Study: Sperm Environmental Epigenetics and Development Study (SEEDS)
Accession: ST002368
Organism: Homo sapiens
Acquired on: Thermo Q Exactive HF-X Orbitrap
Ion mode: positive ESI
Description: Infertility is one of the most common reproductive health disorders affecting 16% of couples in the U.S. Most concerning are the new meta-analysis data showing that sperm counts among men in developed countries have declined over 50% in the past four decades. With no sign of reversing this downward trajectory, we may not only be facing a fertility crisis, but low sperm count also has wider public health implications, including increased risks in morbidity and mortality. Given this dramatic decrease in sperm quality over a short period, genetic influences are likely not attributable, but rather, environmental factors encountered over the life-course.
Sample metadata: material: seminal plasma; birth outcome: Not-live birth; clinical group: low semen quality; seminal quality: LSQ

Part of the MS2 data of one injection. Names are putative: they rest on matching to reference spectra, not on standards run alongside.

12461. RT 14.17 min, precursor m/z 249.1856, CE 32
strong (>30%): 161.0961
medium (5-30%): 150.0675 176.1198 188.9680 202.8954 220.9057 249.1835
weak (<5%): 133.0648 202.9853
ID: Composition C16H25O2+; not identified further.
Assigned peaks: 133.0648 = C9H9O+; 161.0961 = C11H13O+ (loss of C5H12O); 176.1198 = C12H16O+•; 249.1835 = C16H25O2+ precursor

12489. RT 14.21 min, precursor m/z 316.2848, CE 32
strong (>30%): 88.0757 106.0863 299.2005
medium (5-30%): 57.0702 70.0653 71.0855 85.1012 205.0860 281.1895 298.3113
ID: Composition C18H38NO3+; not identified further.
Assigned peaks: 57.0702 = C4H9+; 70.0653 = C4H8N+; 71.0855 = C5H11+; 85.1012 = C6H13+; 88.0757 = C4H10NO+; 106.0863 = C4H12NO2+
Ranked candidates for C18H37NO3 [M+H]+: 24% N,N-bis(2-hydroxyethyl)tetradecanamide, CCCCCCCCCCCCCC(=O)N(CCO)CCO; 76% not listed

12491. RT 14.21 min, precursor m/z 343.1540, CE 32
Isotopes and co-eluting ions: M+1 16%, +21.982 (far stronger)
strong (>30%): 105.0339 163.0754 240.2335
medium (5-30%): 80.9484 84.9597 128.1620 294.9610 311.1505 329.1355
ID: Unassigned.

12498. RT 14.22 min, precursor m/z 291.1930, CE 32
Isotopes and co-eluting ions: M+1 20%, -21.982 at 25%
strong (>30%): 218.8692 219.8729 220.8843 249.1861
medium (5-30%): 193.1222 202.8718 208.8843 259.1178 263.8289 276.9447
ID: Unassigned.

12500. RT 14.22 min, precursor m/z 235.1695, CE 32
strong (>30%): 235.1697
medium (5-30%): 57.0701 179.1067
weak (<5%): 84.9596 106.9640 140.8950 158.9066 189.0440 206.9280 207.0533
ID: Composition C15H23O2+; not identified further.
Assigned peaks: 57.0701 = C4H9+; 179.1067 = C11H15O2+ (loss of C4H8); 235.1697 = C15H23O2+ precursor
Ranked candidates for C15H22O2 [M+H]+: 13% 3,5-Ditert-butyl-4-hydroxybenzaldehyde, CC(C)(C)c1cc(C=O)cc(C(C)(C)C)c1O; 6% 3,5-Di-tert-butylsalicylaldehyde, CC(C)(C)c1cc(C=O)c(O)c(C(C)(C)C)c1; 4% butan-2-yl 4-tert-butylbenzoate, CCC(C)OC(=O)c1ccc(C(C)(C)C)cc1; 77% not listed

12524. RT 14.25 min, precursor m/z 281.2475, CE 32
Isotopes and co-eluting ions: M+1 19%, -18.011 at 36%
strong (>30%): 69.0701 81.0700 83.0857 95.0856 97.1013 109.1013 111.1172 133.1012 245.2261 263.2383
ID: Composition C18H33O2+; not identified further.
Assigned peaks: 69.0701 = C5H9+; 81.0700 = C6H9+; 83.0857 = C6H11+; 95.0856 = C7H11+; 97.1013 = C7H13+; 109.1013 = C8H13+; 111.1172 = C8H15+; 133.1012 = C10H13+; 245.2261 = C18H29+ (loss of 2 H2O)

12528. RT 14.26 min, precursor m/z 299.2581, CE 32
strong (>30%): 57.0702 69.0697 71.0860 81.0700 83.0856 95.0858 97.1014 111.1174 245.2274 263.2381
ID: Composition C18H35O3+; not identified further.
Assigned peaks: 57.0702 = C4H9+; 69.0697 = C5H9+; 71.0860 = C5H11+; 81.0700 = C6H9+; 83.0856 = C6H11+; 95.0858 = C7H11+; 97.1014 = C7H13+; 111.1174 = C8H15+; 245.2274 = C18H29+ (loss of 3 H2O); 263.2381 = C18H31O+ (loss of 2 H2O)

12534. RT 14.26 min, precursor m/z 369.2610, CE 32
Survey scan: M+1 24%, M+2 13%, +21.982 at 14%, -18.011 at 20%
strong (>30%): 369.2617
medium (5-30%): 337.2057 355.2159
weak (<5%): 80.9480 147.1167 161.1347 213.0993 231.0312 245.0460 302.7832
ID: Unassigned.

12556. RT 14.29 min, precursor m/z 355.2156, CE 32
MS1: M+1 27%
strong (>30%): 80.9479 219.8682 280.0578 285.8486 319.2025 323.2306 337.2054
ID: No confident match or formula.

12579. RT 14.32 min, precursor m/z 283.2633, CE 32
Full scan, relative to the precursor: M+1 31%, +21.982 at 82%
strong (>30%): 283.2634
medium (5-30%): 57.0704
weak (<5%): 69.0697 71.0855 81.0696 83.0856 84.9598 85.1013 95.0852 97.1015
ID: Composition C18H35O2+; not identified further. Likely class: Fatty Acyls.
Assigned peaks: 57.0704 = C4H9+; 69.0697 = C5H9+; 71.0855 = C5H11+; 81.0696 = C6H9+; 83.0856 = C6H11+; 85.1013 = C6H13+; 95.0852 = C7H11+; 97.1015 = C7H13+; 283.2634 = C18H35O2+ precursor

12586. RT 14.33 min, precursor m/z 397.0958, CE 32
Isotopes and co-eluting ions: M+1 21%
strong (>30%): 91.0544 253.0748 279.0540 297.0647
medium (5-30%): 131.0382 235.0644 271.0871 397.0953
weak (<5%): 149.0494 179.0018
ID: No annotation.

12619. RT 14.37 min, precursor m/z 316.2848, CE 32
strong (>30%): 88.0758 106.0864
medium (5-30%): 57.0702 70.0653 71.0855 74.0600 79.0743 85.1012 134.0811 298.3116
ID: Composition C18H38NO3+; not identified further.
Assigned peaks: 57.0702 = C4H9+; 70.0653 = C4H8N+; 71.0855 = C5H11+; 74.0600 = C3H8NO+; 85.1012 = C6H13+; 88.0758 = C4H10NO+; 106.0864 = C4H12NO2+; 134.0811 = C5H12NO3+
Ranked candidates for C18H37NO3 [M+H]+: 25% N,N-bis(2-hydroxyethyl)tetradecanamide, CCCCCCCCCCCCCC(=O)N(CCO)CCO; 75% not listed

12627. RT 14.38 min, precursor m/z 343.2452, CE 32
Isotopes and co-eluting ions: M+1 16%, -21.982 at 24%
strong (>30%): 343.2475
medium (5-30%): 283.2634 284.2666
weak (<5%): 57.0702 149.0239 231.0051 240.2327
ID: Unknown.

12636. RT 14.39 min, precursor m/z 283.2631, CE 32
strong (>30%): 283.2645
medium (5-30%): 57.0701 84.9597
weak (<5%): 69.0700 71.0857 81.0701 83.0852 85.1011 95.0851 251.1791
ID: Composition C18H35O2+; not identified further. Likely class: Fatty Acyls.
Assigned peaks: 57.0701 = C4H9+; 69.0700 = C5H9+; 71.0857 = C5H11+; 81.0701 = C6H9+; 83.0852 = C6H11+; 85.1011 = C6H13+; 95.0851 = C7H11+; 283.2645 = C18H35O2+ precursor

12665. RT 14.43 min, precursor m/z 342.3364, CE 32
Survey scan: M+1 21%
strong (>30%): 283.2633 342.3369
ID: Likely formula C21H44NO2 ([M]+, ion C21H44NO2+).
Assigned peaks: 283.2633 = C18H35O2+ (loss of C3H9N); 342.3369 = C21H44NO2+ precursor
Ranked candidates for C21H44NO2 [M]+: 51% hexadecanoylcholine, CCCCCCCCCCCCCCCC(=O)OCC[N+](C)(C)C; 49% not listed

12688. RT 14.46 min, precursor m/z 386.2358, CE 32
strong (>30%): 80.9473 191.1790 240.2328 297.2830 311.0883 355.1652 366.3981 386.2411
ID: Unknown.

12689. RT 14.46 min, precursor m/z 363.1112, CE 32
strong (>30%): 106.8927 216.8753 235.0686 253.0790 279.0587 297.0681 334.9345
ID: No confident match or formula.

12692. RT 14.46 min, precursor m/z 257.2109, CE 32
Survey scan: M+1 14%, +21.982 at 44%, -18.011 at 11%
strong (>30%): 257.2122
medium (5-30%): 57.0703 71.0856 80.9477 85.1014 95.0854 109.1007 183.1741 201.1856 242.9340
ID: Composition C15H29O3+; not identified further.
Assigned peaks: 57.0703 = C4H9+; 71.0856 = C5H11+; 85.1014 = C6H13+; 95.0854 = C7H11+; 109.1007 = C8H13+; 183.1741 = C12H23O+ (loss of C3H6O2); 201.1856 = C12H25O2+ (loss of C3H4O); 257.2122 = C15H29O3+ precursor

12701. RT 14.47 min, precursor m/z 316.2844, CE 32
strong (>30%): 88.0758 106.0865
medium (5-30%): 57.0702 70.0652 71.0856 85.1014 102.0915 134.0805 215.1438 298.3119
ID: Composition C18H38NO3+; not identified further.
Assigned peaks: 57.0702 = C4H9+; 70.0652 = C4H8N+; 71.0856 = C5H11+; 85.1014 = C6H13+; 88.0758 = C4H10NO+; 102.0915 = C5H12NO+; 106.0865 = C4H12NO2+; 134.0805 = C5H12NO3+
Ranked candidates for C18H37NO3 [M+H]+: 25% N,N-bis(2-hydroxyethyl)tetradecanamide, CCCCCCCCCCCCCC(=O)N(CCO)CCO; 75% not listed

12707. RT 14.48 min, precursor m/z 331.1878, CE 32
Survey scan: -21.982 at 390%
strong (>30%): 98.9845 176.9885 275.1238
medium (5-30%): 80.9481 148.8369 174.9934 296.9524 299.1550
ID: Not annotated.

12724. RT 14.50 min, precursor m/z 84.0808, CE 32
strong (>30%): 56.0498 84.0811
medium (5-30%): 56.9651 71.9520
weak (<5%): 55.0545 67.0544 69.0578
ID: Composition C5H10N+; not identified further.
Assigned peaks: 55.0545 = C4H7+ (loss of CH3N); 56.0498 = C3H6N+ (loss of C2H4); 67.0544 = C5H7+ (loss of NH3); 84.0811 = C5H10N+ precursor
Ranked candidates: 19% Prolinol, OCC1CCCN1 as [M+H-H2O]+; 10% piperidin-3-ol, OC1CCCNC1 as [M+H-H2O]+; 5% Tetrahydropyridine, C1=CNCCC1 as [M+H]+; 66% not listed

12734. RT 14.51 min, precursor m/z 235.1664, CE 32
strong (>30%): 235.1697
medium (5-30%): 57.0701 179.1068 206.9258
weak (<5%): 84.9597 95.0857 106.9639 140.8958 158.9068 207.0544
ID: Composition C15H23O2+; not identified further.
Assigned peaks: 57.0701 = C4H9+; 95.0857 = C7H11+; 179.1068 = C11H15O2+ (loss of C4H8); 235.1697 = C15H23O2+ precursor
Ranked candidates for C15H22O2 [M+H]+: 7% 3,5-Ditert-butyl-4-hydroxybenzaldehyde, CC(C)(C)c1cc(C=O)cc(C(C)(C)C)c1O; 4% 3,5-Di-tert-butylsalicylaldehyde, CC(C)(C)c1cc(C=O)c(O)c(C(C)(C)C)c1; 89% not listed

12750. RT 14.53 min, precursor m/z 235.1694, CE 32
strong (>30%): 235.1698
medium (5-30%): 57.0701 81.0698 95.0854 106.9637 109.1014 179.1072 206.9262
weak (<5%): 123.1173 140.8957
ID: Composition C15H23O2+; not identified further.
Assigned peaks: 57.0701 = C4H9+; 81.0698 = C6H9+; 95.0854 = C7H11+; 109.1014 = C8H13+; 123.1173 = C9H15+; 179.1072 = C11H15O2+ (loss of C4H8); 235.1698 = C15H23O2+ precursor

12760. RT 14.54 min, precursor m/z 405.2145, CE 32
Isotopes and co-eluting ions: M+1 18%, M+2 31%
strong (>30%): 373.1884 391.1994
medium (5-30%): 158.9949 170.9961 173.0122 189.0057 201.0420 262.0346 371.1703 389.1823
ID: Unknown.

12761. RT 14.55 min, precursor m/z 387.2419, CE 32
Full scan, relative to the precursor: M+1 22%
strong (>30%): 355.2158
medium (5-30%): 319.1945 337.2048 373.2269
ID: No confident match or formula.

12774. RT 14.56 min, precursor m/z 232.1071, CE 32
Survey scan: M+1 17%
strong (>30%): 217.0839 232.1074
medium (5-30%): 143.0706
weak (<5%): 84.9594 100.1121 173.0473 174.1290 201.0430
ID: Not annotated.

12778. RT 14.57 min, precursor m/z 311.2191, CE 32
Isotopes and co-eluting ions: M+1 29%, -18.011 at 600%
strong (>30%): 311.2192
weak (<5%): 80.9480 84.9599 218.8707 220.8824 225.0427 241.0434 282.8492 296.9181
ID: Unknown.

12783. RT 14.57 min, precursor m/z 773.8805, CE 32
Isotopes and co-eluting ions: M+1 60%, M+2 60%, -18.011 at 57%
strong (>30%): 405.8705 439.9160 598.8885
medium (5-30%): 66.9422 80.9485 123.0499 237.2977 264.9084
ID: Not annotated.

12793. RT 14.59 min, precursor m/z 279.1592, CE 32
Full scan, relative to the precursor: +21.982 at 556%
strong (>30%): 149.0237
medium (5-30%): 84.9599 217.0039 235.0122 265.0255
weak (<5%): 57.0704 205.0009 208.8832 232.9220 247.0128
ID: Likely formula C16H22O4 ([M+H]+, ion C16H23O4+).
Assigned peaks: 57.0704 = C4H9+; 149.0237 = C8H5O3+
Ranked candidates for C16H22O4 [M+H]+: 35% Dibutyl phthalate, CCCCOC(=O)c1ccccc1C(=O)OCCCC; 9% Diisobutyl phthalate, CC(C)COC(=O)c1ccccc1C(=O)OCC(C)C; 5% Octyl hydrogen phthalate, CCCCCCCCOC(=O)c1ccccc1C(=O)O; 4% Butyl isobutyl phthalate, CCCCOC(=O)c1ccccc1C(=O)OCC(C)C; 47% not listed

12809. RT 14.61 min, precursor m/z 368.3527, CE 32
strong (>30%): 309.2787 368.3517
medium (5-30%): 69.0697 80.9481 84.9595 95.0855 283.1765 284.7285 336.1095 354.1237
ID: Likely formula C23H46NO2 ([M]+, ion C23H46NO2+).
Assigned peaks: 69.0697 = C5H9+; 95.0855 = C7H11+; 309.2787 = C20H37O2+ (loss of C3H9N); 368.3517 = C23H46NO2+ precursor

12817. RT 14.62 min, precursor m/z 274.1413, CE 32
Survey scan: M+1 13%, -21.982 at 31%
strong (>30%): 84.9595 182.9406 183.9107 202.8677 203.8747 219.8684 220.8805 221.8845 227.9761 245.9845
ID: Unassigned.

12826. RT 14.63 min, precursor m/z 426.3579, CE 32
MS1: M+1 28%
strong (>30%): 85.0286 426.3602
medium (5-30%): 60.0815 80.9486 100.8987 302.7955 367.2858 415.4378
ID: Level 3: CAR 18:1 | C25H47NO4 | [M+H]+.
Assigned peaks: 60.0815 = C3H10N+; 85.0286 = C4H5O2+; 367.2858 = C22H39O4+ (loss of C3H9N); 426.3602 = C25H48NO4+ precursor

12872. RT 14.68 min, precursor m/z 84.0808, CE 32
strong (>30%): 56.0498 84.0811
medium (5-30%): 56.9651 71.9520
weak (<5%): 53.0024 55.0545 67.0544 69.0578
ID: Composition C5H10N+; not identified further.
Assigned peaks: 55.0545 = C4H7+ (loss of CH3N); 56.0498 = C3H6N+ (loss of C2H4); 67.0544 = C5H7+ (loss of NH3); 84.0811 = C5H10N+ precursor
Ranked candidates: 19% Prolinol, OCC1CCCN1 as [M+H-H2O]+; 10% piperidin-3-ol, OC1CCCNC1 as [M+H-H2O]+; 5% Tetrahydropyridine, C1=CNCCC1 as [M+H]+; 66% not listed

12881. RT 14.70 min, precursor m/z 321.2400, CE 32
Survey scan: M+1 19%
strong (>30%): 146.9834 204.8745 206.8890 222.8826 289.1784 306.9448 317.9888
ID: No annotation.

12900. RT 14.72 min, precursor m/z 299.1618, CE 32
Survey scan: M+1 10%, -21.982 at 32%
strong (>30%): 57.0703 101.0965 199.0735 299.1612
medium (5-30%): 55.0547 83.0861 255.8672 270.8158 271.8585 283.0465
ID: [M+H]+ of C12H27O6P. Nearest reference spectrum Bis(2-butoxyethyl) hydrogen phosphate, CCCCOCCOP(=O)(O)OCCOCCCC; the fit is partial, so an isomer is as likely.
Assigned peaks: 55.0547 = C4H7+; 57.0703 = C4H9+; 83.0861 = C6H11+; 101.0965 = C6H13O+; 199.0735 = C6H16O5P+; 299.1612 = C12H28O6P+ precursor

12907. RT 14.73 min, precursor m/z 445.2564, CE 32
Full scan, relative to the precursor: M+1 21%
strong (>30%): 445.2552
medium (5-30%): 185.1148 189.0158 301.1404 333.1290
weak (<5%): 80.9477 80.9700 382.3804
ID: Unknown.

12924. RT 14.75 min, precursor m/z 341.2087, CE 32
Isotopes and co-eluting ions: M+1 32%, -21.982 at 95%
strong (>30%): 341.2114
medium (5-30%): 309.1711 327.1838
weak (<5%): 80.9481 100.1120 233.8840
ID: No annotation.

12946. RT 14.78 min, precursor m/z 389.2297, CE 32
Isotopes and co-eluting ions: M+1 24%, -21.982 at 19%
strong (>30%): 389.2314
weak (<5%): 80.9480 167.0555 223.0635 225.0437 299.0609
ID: Unknown.
